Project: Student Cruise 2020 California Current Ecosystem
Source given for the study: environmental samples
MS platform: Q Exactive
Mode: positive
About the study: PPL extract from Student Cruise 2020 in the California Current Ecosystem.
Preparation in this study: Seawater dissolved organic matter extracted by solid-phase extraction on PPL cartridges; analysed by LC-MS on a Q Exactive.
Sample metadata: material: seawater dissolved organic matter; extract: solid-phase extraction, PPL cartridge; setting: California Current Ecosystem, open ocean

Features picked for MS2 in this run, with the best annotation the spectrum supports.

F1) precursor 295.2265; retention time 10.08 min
95.086 ... 17 [C7H11+]
107.086 ... 19 [C8H11+]
109.101 ... 52 [C8H13+]
121.101 ... 16
123.117 ... 10
137.096 ... 15
149.132 ... 100 [C11H17+]
201.163 ... 12 [C15H21+]
277.216 ... 10 [C18H29O2+]
295.226 ... 19 [C18H31O3+ precursor]
Assignment: Ion formula C18H31O3+; adduct and structure open. Confidence 1.00.

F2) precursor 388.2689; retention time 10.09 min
81.070 ... 40 [C6H9+]
83.086 ... 41 [C6H11+]
95.086 ... 68 [C7H11+]
97.065 ... 35 [C6H9O+]
107.086 ... 45 [C8H11+]
109.101 ... 100 [C8H13+]
121.101 ... 42
123.117 ... 69
261.185 ... 48 [C17H25O2+]
321.205 ... 35
Assignment: Likely formula C20H34O6 ([M+NH4]+, ion C20H38NO6+). Confidence 0.99.

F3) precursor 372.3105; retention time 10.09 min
95.086 ... 60 [C7H11+]
107.086 ... 34 [C8H11+]
109.101 ... 100 [C8H13+]
121.101 ... 42
123.117 ... 45
135.117 ... 31
149.132 ... 38 [C11H17+]
151.148 ... 55 [C11H19+]
277.216 ... 36 [C18H29O2+]
305.210 ... 55
Assignment: Likely formula C21H38O4 ([M+NH4]+, ion C21H42NO4+). Confidence 0.95.

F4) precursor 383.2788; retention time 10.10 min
95.086 ... 37 [C7H11+]
107.086 ... 24 [C8H11+]
109.101 ... 100 [C8H13+]
121.101 ... 30
123.117 ... 25
137.096 ... 59
155.106 ... 25 [C9H15O2+]
319.263 ... 32 [C21H35O2+]
329.247 ... 32 [C22H33O2+]
347.258 ... 45 [C22H35O3+]
Assignment: Ion formula C22H39O5+; adduct and structure open. Confidence 1.00.

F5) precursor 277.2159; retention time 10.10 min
95.086 ... 66 [C7H11+]
107.086 ... 59 [C8H11+]
109.101 ... 100 [C8H13+]
121.101 ... 54
137.096 ... 58
149.132 ... 86 [C11H17+]
161.096 ... 51 [C11H13O+]
199.148 ... 63 [C15H19+]
245.153 ... 95
277.216 ... 56 [C18H29O2+ precursor]
Assignment: Ion formula C18H29O2+; adduct and structure open. Confidence 1.00. Possibly an in-source product of F3.

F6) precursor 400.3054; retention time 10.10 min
95.086 ... 35 [C7H11+]
109.101 ... 100 [C8H13+]
137.096 ... 57
155.106 ... 34 [C9H15O2+]
277.252 ... 32 [C19H33O+]
319.262 ... 53 [C21H35O2+]
329.247 ... 43
347.257 ... 86 [C22H35O3+]
365.268 ... 50 [C22H37O4+]
383.279 ... 30 [C22H39O5+]
Assignment: Likely formula C22H38O5 ([M+NH4]+, ion C22H42NO5+). Confidence 0.96.

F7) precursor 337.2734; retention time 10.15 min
81.070 ... 23 [C6H9+]
95.086 ... 50 [C7H11+]
107.086 ... 34 [C8H11+]
109.101 ... 100 [C8H13+]
121.101 ... 37
123.081 ... 21
123.117 ... 33
135.117 ... 25
137.096 ... 27
149.132 ... 38 [C11H17+]
Assignment: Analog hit: MG 16:1 | [M+H-H2O]+ | delta +26.0157 | +C2H2. Ion formula C21H37O3+. Likely change: C2H2 more (two carbons and a double bond). Treat the relationship as a lead only.

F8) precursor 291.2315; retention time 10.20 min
81.070 ... 48 [C6H9+]
95.086 ... 99 [C7H11+]
107.086 ... 65 [C8H11+]
109.101 ... 100 [C8H13+]
121.101 ... 71
123.081 ... 45
123.117 ... 45
135.117 ... 44
137.096 ... 38
291.231 ... 55 [C19H31O2+ precursor]
Assignment: Ion formula C19H31O2+; adduct and structure open. Confidence 1.00.

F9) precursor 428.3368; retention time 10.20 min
95.086 ... 67 [C7H11+]
107.086 ... 34 [C8H11+]
109.101 ... 100 [C8H13+]
121.101 ... 43
123.117 ... 58
149.132 ... 31 [C11H17+]
347.294 ... 99 [C23H39O2+]
357.279 ... 34 [C24H37O2+]
375.290 ... 77 [C24H39O3+]
411.312 ... 34
Assignment: Likely formula C24H42O5 ([M+NH4]+, ion C24H46NO5+). Confidence 0.96.

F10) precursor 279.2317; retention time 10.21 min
95.086 ... 37 [C7H11+]
107.086 ... 23 [C8H11+]
109.101 ... 69 [C8H13+]
121.101 ... 34
123.117 ... 23
137.096 ... 100
139.112 ... 25 [C9H15O+]
149.132 ... 28 [C11H17+]
151.112 ... 22 [C10H15O+]
279.231 ... 83 [C18H31O2+ precursor]
Assignment: Ion formula C18H31O2+; adduct and structure open. Confidence 0.99.

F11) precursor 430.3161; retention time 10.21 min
81.070 ... 39 [C6H9+]
95.086 ... 76 [C7H11+]
97.065 ... 36 [C6H9O+]
107.086 ... 43 [C8H11+]
109.101 ... 100 [C8H13+]
121.101 ... 43
123.080 ... 40
123.117 ... 50
317.247 ... 38 [C21H33O2+]
335.257 ... 36 [C21H35O3+]
Assignment: Likely formula C23H40O6 ([M+NH4]+, ion C23H44NO6+). Confidence 0.98.

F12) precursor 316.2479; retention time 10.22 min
97.101 ... 19 [C7H13+]
109.101 ... 19 [C8H13+]
111.117 ... 24 [C8H15+]
137.096 ... 16
155.106 ... 20 [C9H15O2+]
203.179 ... 39 [C15H23+]
221.190 ... 100 [C15H25O+]
239.200 ... 20 [C15H27O2+]
249.184 ... 31 [C16H25O2+]
285.205 ... 57 [C16H29O4+]
Assignment: Ion formula C17H34NO4+; adduct and structure open. Confidence 1.00.

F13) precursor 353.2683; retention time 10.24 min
81.070 ... 29 [C6H9+]
83.086 ... 28 [C6H11+]
95.086 ... 58 [C7H11+]
107.086 ... 33 [C8H11+]
109.101 ... 100 [C8H13+]
121.101 ... 42
123.081 ... 44
123.117 ... 52
135.117 ... 25
149.132 ... 27 [C11H17+]
Assignment: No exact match. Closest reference: FA 20:2 ([M+H]+ 309.2788), shifted by +43.9898 (+CO2). Formula C21H36O4, [M+H]+. The scaffold is a hypothesis.

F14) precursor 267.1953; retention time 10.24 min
81.070 ... 43 [C6H9+]
83.086 ... 40 [C6H11+]
95.086 ... 75 [C7H11+]
97.102 ... 36 [C7H13+]
98.984 ... 38
107.086 ... 42 [C8H11+]
109.101 ... 100 [C8H13+]
121.101 ... 44
123.117 ... 55
135.117 ... 37
Assignment: Likely formula C16H26O3 ([M+H]+, ion C16H27O3+). Confidence 0.85.

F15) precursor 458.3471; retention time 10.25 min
81.070 ... 28 [C6H9+]
95.086 ... 59 [C7H11+]
107.086 ... 36 [C8H11+]
109.101 ... 100 [C8H13+]
121.101 ... 38
123.081 ... 34
123.117 ... 48
135.117 ... 28
377.305 ... 36 [C24H41O3+]
405.300 ... 26 [C25H41O4+]
Assignment: Likely formula C25H44O6 ([M+NH4]+, ion C25H48NO6+). Confidence 0.95.

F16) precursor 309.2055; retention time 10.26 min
115.039 ... 100 [C5H7O3+]
133.101 ... 32
137.060 ... 36 [C8H9O2+]
165.054 ... 43 [C9H9O3+]
175.112 ... 26 [C12H15O+]
179.106 ... 28 [C11H15O2+]
193.122 ... 85 [C12H17O2+]
221.117 ... 57 [C13H17O3+]
253.143 ... 24 [C14H21O4+]
281.211 ... 49 [C17H29O3+]
Assignment: Ion formula C18H29O4+; adduct and structure open. Confidence 1.00.

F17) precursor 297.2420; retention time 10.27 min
81.070 ... 24 [C6H9+]
95.086 ... 54 [C7H11+]
107.086 ... 28 [C8H11+]
109.101 ... 100 [C8H13+]
121.101 ... 34
123.117 ... 44
135.117 ... 24
137.096 ... 34
149.132 ... 44 [C11H17+]
279.231 ... 90 [C18H31O2+]
Assignment: Ion formula C18H33O3+; adduct and structure open. Confidence 1.00.

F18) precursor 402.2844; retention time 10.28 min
81.070 ... 39 [C6H9+]
83.086 ... 36 [C6H11+]
95.086 ... 80 [C7H11+]
107.086 ... 39 [C8H11+]
109.101 ... 100 [C8H13+]
121.101 ... 47
123.117 ... 72
137.132 ... 34 [C10H17+]
275.200 ... 59 [C18H27O2+]
293.211 ... 51 [C18H29O3+]
Assignment: Likely formula C21H36O6 ([M+NH4]+, ion C21H40NO6+). Confidence 0.92.

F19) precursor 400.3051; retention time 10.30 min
95.086 ... 71 [C7H11+]
107.086 ... 38 [C8H11+]
109.101 ... 100 [C8H13+]
121.101 ... 45
123.117 ... 51
135.117 ... 37
287.236 ... 35 [C20H31O+]
305.247 ... 73 [C20H33O2+]
315.231 ... 37 [C21H31O2+]
333.242 ... 78 [C21H33O3+]
Assignment: Ion formula C22H42NO5+; adduct and structure open. Confidence 1.00.

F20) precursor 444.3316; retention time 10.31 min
81.070 ... 33 [C6H9+]
83.086 ... 31 [C6H11+]
95.086 ... 67 [C7H11+]
107.086 ... 38 [C8H11+]
109.101 ... 100 [C8H13+]
113.060 ... 29 [C6H9O2+]
121.101 ... 41
123.081 ... 39
123.117 ... 55
135.117 ... 28
Assignment: Likely formula C24H42O6 ([M+NH4]+, ion C24H46NO6+). Confidence 0.92.

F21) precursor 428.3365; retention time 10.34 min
95.086 ... 63 [C7H11+]
107.086 ... 38 [C8H11+]
109.101 ... 100 [C8H13+]
121.101 ... 43
123.080 ... 38
123.117 ... 53
135.117 ... 30
347.294 ... 35 [C23H39O2+]
375.289 ... 66 [C24H39O3+]
393.300 ... 30 [C24H41O4+]
Assignment: Ion formula C24H46NO5+; adduct and structure open. Confidence 0.99.

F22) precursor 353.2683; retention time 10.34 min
81.070 ... 31 [C6H9+]
95.086 ... 60 [C7H11+]
107.086 ... 37 [C8H11+]
109.101 ... 100 [C8H13+]
121.101 ... 44
123.080 ... 54
123.117 ... 47
149.132 ... 26 [C11H17+]
317.247 ... 36
335.258 ... 54 [C21H35O3+]
Assignment: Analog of FA 20:2; mass difference +43.9898, +CO2. So [M+H]+ of C21H36O4. The formula is firmer than the structure.

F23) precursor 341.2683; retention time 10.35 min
81.070 ... 47 [C6H9+]
83.086 ... 42 [C6H11+]
95.086 ... 98 [C7H11+]
107.086 ... 46 [C8H11+]
109.101 ... 100 [C8H13+]
121.101 ... 53
123.117 ... 69
135.117 ... 49
149.132 ... 35 [C11H17+]
305.247 ... 82 [C20H33O2+]
Assignment: Ion formula C20H37O4+; adduct and structure open. Confidence 1.00.

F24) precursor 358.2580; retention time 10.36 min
81.070 ... 29 [C6H9+]
83.086 ... 20 [C6H11+]
95.086 ... 55 [C7H11+]
107.086 ... 24 [C8H11+]
109.101 ... 89 [C8H13+]
121.101 ... 23
123.117 ... 100
149.132 ... 21 [C11H17+]
151.148 ... 28 [C11H19+]
291.231 ... 29
Assignment: Likely formula C19H32O5 ([M+NH4]+, ion C19H36NO5+). Confidence 0.93.

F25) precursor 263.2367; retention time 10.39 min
81.070 ... 38 [C6H9+]
95.086 ... 81 [C7H11+]
107.086 ... 23 [C8H11+]
109.101 ... 68 [C8H13+]
121.101 ... 32
123.117 ... 100
135.117 ... 24
137.096 ... 37
245.226 ... 22 [C18H29+]
263.237 ... 22 [C18H31O+ precursor]
Assignment: Ion formula C18H31O+; adduct and structure open. Likely class: Prenol lipids. Confidence 0.99.

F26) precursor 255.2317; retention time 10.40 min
81.070 ... 47 [C6H9+]
83.086 ... 36 [C6H11+]
95.086 ... 92 [C7H11+]
107.086 ... 44 [C8H11+]
109.101 ... 100 [C8H13+]
121.101 ... 45
123.117 ... 68
135.117 ... 54
149.132 ... 45
255.232 ... 43 [C16H31O2+ precursor]
Assignment: Ion formula C16H31O2+; adduct and structure open. Confidence 1.00.

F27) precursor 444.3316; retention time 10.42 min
81.070 ... 36 [C6H9+]
83.086 ... 31 [C6H11+]
95.086 ... 72 [C7H11+]
107.086 ... 41 [C8H11+]
109.101 ... 100 [C8H13+]
113.060 ... 35 [C6H9O2+]
121.101 ... 46
123.081 ... 49
123.117 ... 56
135.117 ... 30
Assignment: Likely formula C24H42O6 ([M+NH4]+, ion C24H46NO6+). Confidence 0.92.

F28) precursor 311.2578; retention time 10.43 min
81.070 ... 41 [C6H9+]
95.086 ... 77 [C7H11+]
107.086 ... 35 [C8H11+]
109.101 ... 100 [C8H13+]
121.101 ... 35
123.117 ... 63
135.117 ... 35
137.132 ... 31 [C10H17+]
149.132 ... 34 [C11H17+]
293.247 ... 67 [C19H33O2+]
Assignment: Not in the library, but it fragments like FA 20:2 offset by +1.9793 = +O -CH2. Likely C19H34O3, observed as [M+H]+. The link is tentative.

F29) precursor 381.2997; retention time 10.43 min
81.070 ... 40 [C6H9+]
95.086 ... 83 [C7H11+]
107.086 ... 42 [C8H11+]
109.101 ... 100 [C8H13+]
121.101 ... 49
123.081 ... 38
123.117 ... 50
135.117 ... 39
137.096 ... 32
149.132 ... 30 [C11H17+]
Assignment: Ion formula C23H41O4+; adduct and structure open. Confidence 1.00.

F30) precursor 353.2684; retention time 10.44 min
81.070 ... 42 [C6H9+]
95.086 ... 86 [C7H11+]
107.086 ... 50 [C8H11+]
109.101 ... 100 [C8H13+]
121.101 ... 56
123.081 ... 42
123.117 ... 62
307.263 ... 55 [C20H35O2+]
317.247 ... 53 [C21H33O2+]
335.258 ... 61 [C21H35O3+]
Assignment: Likely formula C21H36O4 ([M+H]+, ion C21H37O4+). Confidence 0.73.

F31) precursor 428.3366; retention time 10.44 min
81.070 ... 35 [C6H9+]
95.086 ... 74 [C7H11+]
107.086 ... 43 [C8H11+]
109.101 ... 100 [C8H13+]
121.101 ... 45
123.081 ... 49
123.117 ... 64
135.117 ... 34
309.279 ... 33 [C20H37O2+]
375.289 ... 65 [C24H39O3+]
Assignment: Ion formula C24H46NO5+; adduct and structure open. Confidence 0.99.

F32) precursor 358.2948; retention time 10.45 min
81.070 ... 21 [C6H9+]
83.086 ... 28 [C6H11+]
95.086 ... 61 [C7H11+]
101.060 ... 19 [C5H9O2+]
109.101 ... 100 [C8H13+]
123.117 ... 33
141.091 ... 16 [C8H13O2+]
149.132 ... 25 [C11H17+]
165.164 ... 20 [C12H21+]
309.242 ... 17 [C19H33O3+]
Assignment: Likely formula C20H36O4 ([M+NH4]+, ion C20H40NO4+). Confidence 0.92.

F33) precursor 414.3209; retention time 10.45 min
81.070 ... 34 [C6H9+]
95.086 ... 77 [C7H11+]
107.086 ... 38 [C8H11+]
109.101 ... 100 [C8H13+]
121.101 ... 44
123.081 ... 31
123.117 ... 56
135.117 ... 32
319.262 ... 36 [C21H35O2+]
347.258 ... 73 [C22H35O3+]
Assignment: Ion formula C23H44NO5+; adduct and structure open. Confidence 1.00.

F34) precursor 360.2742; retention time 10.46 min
81.070 ... 45 [C6H9+]
83.086 ... 66 [C6H11+]
95.086 ... 100 [C7H11+]
101.060 ... 38 [C5H9O2+]
107.086 ... 39 [C8H11+]
109.101 ... 86 [C8H13+]
123.081 ... 46
135.117 ... 53
153.127 ... 69 [C10H17O+]
251.200 ... 41 [C16H27O2+]
Assignment: Likely formula C19H34O5 ([M+NH4]+, ion C19H38NO5+). Confidence 0.90.

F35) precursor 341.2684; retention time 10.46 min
81.070 ... 50 [C6H9+]
83.086 ... 30 [C6H11+]
95.086 ... 88 [C7H11+]
107.086 ... 42 [C8H11+]
109.101 ... 100 [C8H13+]
121.101 ... 50
123.117 ... 48
135.117 ... 43
149.132 ... 40 [C11H17+]
305.247 ... 94 [C20H33O2+]
Assignment: Ion formula C20H37O4+; adduct and structure open. Confidence 1.00.

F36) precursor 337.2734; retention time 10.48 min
81.070 ... 42 [C6H9+]
95.086 ... 86 [C7H11+]
107.086 ... 37 [C8H11+]
109.101 ... 100 [C8H13+]
121.101 ... 44
123.081 ... 28
123.117 ... 39
135.117 ... 29
137.096 ... 39
319.262 ... 28
Assignment: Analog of FA 18:3;O; mass difference +42.0470, +C3H6. That gives C21H36O3 ([M+H]+). Reads as C3H6 more (longer chain). The link is tentative.

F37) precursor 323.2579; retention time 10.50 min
81.070 ... 47 [C6H9+]
95.086 ... 92 [C7H11+]
107.086 ... 49 [C8H11+]
109.101 ... 100 [C8H13+]
121.101 ... 58
123.117 ... 50
135.117 ... 52
177.164 ... 49 [C13H21+]
305.247 ... 45 [C20H33O2+]
323.258 ... 86 [C20H35O3+ precursor]
Assignment: Ion formula C20H35O3+; adduct and structure open. Confidence 1.00.

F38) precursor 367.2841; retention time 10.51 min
95.086 ... 36 [C7H11+]
109.101 ... 77 [C8H13+]
121.101 ... 45
123.117 ... 30
137.096 ... 69
155.106 ... 22 [C9H15O2+]
219.174 ... 22 [C15H23O+]
303.268 ... 42 [C21H35O+]
331.263 ... 100 [C22H35O2+]
349.273 ... 42 [C22H37O3+]
Assignment: Ion formula C22H39O4+; adduct and structure open. Confidence 0.98.
